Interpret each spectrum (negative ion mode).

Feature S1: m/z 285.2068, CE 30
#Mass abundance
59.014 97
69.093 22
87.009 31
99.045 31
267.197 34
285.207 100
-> The ion is C16H29O4-. tR 6.7 min.
Peak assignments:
  m/z 59.014 C2H3O2-
  m/z 87.009 C3H3O3-
  m/z 99.045 C5H7O2-
  m/z 267.197 C16H27O3- loss of H2O
  m/z 285.207 precursor

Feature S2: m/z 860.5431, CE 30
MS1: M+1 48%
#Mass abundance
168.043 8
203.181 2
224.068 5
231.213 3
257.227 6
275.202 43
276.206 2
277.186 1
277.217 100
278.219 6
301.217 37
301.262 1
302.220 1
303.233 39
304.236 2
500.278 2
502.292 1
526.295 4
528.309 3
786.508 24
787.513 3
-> Fragments are those of a phosphatidylcholine. Mass fits PC 38:8, C46H76NO8P, as [M+CH3COO]-. tR 6.7 min.
Peak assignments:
  m/z 168.043 C4H11NO4P-
  m/z 257.227 C19H29-
  m/z 275.202 C18H27O2-
  m/z 277.217 C18H29O2-
  m/z 301.217 C20H29O2-
  m/z 303.233 C20H31O2-
  m/z 786.508 C45H73NO8P- loss of C3H6O2

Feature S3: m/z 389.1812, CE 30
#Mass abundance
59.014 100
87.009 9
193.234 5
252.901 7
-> The ion is C18H29O9-. tR 6.8 min.
Peak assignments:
  m/z 59.014 C2H3O2-
  m/z 87.009 C3H3O3-

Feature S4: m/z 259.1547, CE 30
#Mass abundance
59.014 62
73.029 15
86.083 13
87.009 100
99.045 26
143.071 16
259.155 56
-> The ion is C13H23O5-. tR 6.8 min.
Peak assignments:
  m/z 59.014 C2H3O2-
  m/z 73.029 C3H5O2-
  m/z 87.009 C3H3O3-
  m/z 99.045 C5H7O2-
  m/z 143.071 C7H11O3-
  m/z 259.155 precursor

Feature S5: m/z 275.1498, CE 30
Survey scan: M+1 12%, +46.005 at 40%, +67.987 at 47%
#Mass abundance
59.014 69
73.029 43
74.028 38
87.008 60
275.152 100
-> The ion is C13H23O6-. tR 6.8 min.
Peak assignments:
  m/z 59.014 C2H3O2-
  m/z 73.029 C3H5O2-
  m/z 87.008 C3H3O3-
  m/z 275.152 precursor

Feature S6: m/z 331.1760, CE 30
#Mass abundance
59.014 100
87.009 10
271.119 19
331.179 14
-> The ion is C16H27O7-. tR 6.8 min.
Peak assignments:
  m/z 59.014 C2H3O2-
  m/z 87.009 C3H3O3-
  m/z 271.119 C13H19O6- loss of C3H8O
  m/z 331.179 precursor

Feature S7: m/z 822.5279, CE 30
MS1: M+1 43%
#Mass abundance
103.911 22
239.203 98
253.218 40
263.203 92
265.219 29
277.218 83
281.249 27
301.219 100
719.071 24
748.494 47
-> phosphatidylcholine; PC 17:3_18:3; C43H74NO8P; [M+CH3COO]-. tR 6.8 min.
Peak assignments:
  m/z 277.218 C18H29O2-
  m/z 281.249 C18H33O2-
  m/z 748.494 C42H71NO8P- loss of C3H6O2

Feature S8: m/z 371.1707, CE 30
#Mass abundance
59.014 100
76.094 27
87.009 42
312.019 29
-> The ion is C18H27O8-. tR 6.8 min.
Peak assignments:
  m/z 59.014 C2H3O2-
  m/z 87.009 C3H3O3-

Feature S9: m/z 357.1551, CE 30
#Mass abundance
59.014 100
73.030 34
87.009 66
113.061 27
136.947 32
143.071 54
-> The ion is C17H25O8-. tR 6.8 min.
Peak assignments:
  m/z 59.014 C2H3O2-
  m/z 73.030 C3H5O2-
  m/z 87.009 C3H3O3-
  m/z 113.061 C6H9O2-
  m/z 143.071 C7H11O3-

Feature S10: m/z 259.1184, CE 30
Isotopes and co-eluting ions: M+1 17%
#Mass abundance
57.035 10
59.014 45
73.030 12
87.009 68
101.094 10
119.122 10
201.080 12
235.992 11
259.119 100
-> The ion is C12H19O6-. tR 6.8 min.
Peak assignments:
  m/z 57.035 C3H5O-
  m/z 59.014 C2H3O2-
  m/z 73.030 C3H5O2-
  m/z 87.009 C3H3O3-
  m/z 259.119 precursor

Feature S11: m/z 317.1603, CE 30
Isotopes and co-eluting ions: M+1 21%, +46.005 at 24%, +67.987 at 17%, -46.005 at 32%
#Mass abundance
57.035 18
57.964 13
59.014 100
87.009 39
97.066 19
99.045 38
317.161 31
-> The ion is C15H25O7-. tR 6.8 min.
Peak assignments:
  m/z 57.035 C3H5O-
  m/z 59.014 C2H3O2-
  m/z 87.009 C3H3O3-
  m/z 97.066 C6H9O-
  m/z 99.045 C5H7O2-
  m/z 317.161 precursor

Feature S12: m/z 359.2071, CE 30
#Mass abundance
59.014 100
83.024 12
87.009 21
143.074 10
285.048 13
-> The ion is C18H31O7-. tR 6.8 min.
Peak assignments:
  m/z 59.014 C2H3O2-
  m/z 87.009 C3H3O3-

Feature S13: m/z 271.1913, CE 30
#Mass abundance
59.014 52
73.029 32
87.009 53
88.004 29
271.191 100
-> The ion is C15H27O4-. tR 6.8 min.
Peak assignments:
  m/z 59.014 C2H3O2-
  m/z 73.029 C3H5O2-
  m/z 87.009 C3H3O3-
  m/z 271.191 precursor

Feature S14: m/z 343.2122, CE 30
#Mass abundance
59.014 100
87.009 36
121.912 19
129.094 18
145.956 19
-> The ion is C18H31O6-. tR 6.8 min.
Peak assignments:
  m/z 59.014 C2H3O2-
  m/z 87.009 C3H3O3-

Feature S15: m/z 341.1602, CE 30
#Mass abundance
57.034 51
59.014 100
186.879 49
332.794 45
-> The ion is C17H25O7-. tR 6.8 min.
Peak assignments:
  m/z 57.034 C3H5O-
  m/z 59.014 C2H3O2-

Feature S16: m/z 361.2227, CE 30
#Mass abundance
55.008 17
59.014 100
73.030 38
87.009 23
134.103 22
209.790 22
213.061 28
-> The ion is C18H33O7-. tR 6.8 min.
Peak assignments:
  m/z 59.014 C2H3O2-
  m/z 73.030 C3H5O2-
  m/z 87.009 C3H3O3-

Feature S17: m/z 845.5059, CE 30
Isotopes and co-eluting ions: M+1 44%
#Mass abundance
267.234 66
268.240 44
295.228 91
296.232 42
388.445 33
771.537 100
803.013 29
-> No annotation. tR 6.8 min.

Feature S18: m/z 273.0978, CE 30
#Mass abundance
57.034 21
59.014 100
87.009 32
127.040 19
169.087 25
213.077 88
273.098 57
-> The ion is C12H17O7-. tR 6.8 min.
Peak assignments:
  m/z 57.034 C3H5O-
  m/z 59.014 C2H3O2-
  m/z 87.009 C3H3O3-
  m/z 127.040 C6H7O3-
  m/z 169.087 C9H13O3-
  m/z 213.077 C10H13O5- loss of C2H4O2
  m/z 273.098 precursor

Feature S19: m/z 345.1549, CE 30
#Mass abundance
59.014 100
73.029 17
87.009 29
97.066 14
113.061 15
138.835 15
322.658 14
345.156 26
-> The ion is C16H25O8-. tR 6.8 min.
Peak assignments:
  m/z 59.014 C2H3O2-
  m/z 73.029 C3H5O2-
  m/z 87.009 C3H3O3-
  m/z 97.066 C6H9O-
  m/z 113.061 C6H9O2-
  m/z 345.156 precursor

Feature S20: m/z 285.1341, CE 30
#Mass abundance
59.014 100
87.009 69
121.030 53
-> The ion is C14H21O6-. tR 6.8 min.
Peak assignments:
  m/z 59.014 C2H3O2-
  m/z 87.009 C3H3O3-
  m/z 121.030 C7H5O2-

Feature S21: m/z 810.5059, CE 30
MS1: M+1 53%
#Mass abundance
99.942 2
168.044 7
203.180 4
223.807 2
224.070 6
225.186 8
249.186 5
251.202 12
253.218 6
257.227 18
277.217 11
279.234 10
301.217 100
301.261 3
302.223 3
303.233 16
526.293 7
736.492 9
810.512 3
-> Ion C47H73NO8P-, likely [M-H]- of C47H74NO8P; structure open. Class: Glycerophospholipids. tR 6.8 min.
Ranked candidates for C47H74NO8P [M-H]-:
  CCC=CCC=CCC=CCC=CCC=CCCCC(=O)OCC(COP(=O)(O)OCCN(C)C)OC(=O)CCCC=CCC=CCC=CCC=CCC=CCC 0.30
  not listed 0.70
Peak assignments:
  m/z 168.044 C4H11NO4P-
  m/z 203.180 C15H23-
  m/z 224.070 C7H15NO5P-
  m/z 225.186 C14H25O2-
  m/z 249.186 C16H25O2-
  m/z 251.202 C16H27O2-
  m/z 253.218 C16H29O2-
  m/z 257.227 C19H29-
  m/z 277.217 C18H29O2-
  m/z 301.217 C20H29O2-
  m/z 303.233 C20H31O2-
  m/z 526.293 C27H45NO7P-
  m/z 810.512 precursor

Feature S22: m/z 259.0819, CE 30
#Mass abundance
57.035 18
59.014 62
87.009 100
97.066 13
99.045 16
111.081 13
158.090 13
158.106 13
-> The ion is C11H15O7-. tR 6.8 min.
Peak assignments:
  m/z 57.035 C3H5O-
  m/z 59.014 C2H3O2-
  m/z 87.009 C3H3O3-
  m/z 97.066 C6H9O-
  m/z 99.045 C5H7O2-
  m/z 111.081 C7H11O-

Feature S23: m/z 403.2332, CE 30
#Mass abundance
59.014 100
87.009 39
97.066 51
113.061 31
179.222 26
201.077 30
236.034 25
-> The ion is C20H35O8-. tR 6.8 min.
Peak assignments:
  m/z 59.014 C2H3O2-
  m/z 87.009 C3H3O3-
  m/z 97.066 C6H9O-
  m/z 113.061 C6H9O2-
  m/z 201.077 C9H13O5-

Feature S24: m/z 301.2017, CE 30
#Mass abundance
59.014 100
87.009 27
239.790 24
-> The ion is C16H29O5-. tR 6.8 min.
Peak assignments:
  m/z 59.014 C2H3O2-
  m/z 87.009 C3H3O3-

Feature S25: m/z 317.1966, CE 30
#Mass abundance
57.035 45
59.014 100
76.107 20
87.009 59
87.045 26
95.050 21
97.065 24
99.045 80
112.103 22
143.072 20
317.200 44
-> The ion is C16H29O6-. tR 6.8 min.
Peak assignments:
  m/z 57.035 C3H5O-
  m/z 59.014 C2H3O2-
  m/z 87.009 C3H3O3-
  m/z 87.045 C4H7O2-
  m/z 95.050 C6H7O-
  m/z 97.065 C6H9O-
  m/z 99.045 C5H7O2-
  m/z 143.072 C7H11O3-
  m/z 317.200 precursor

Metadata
MS platform: Thermo Orbitrap ID-X Tribrid
Study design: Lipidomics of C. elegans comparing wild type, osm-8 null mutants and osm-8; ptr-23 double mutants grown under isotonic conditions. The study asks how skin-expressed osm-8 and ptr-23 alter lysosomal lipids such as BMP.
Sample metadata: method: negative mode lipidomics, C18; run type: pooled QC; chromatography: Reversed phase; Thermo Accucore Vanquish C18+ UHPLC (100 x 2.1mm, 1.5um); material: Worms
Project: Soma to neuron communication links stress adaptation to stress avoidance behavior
